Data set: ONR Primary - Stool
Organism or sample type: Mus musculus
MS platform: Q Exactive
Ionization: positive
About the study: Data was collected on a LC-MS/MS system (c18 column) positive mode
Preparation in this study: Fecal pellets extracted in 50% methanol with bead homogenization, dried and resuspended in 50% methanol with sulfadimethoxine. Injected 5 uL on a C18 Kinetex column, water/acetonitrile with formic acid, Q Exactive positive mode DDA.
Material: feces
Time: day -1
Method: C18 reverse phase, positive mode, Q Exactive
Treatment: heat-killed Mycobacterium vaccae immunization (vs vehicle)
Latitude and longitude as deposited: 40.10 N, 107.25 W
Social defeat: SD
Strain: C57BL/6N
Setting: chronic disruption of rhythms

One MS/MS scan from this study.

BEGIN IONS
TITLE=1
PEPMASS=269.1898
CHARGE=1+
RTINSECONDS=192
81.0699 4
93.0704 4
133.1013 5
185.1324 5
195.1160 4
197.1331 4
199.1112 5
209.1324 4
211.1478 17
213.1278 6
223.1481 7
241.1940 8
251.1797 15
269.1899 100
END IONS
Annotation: Ion formula C19H25O+; adduct and structure open. (p = 1.00).
Peaks:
- 81.0699 C6H9+
- 93.0704 C7H9+
- 133.1013 C10H13+
- 185.1324 C14H17+ (C5H8O lost)
- 195.1160 C15H15+ (C4H10O lost)
- 197.1331 C15H17+ (C4H8O lost)
- 199.1112 C14H15O+ (C5H10 lost)
- 209.1324 C16H17+ (C3H8O lost)
- 211.1478 C16H19+ (C3H6O lost)
- 213.1278 C15H17O+ (C4H8 lost)
- 223.1481 C17H19+ (C2H6O lost)
- 251.1797 C19H23+ (H2O lost)
- 269.1899 C19H25O+ precursor
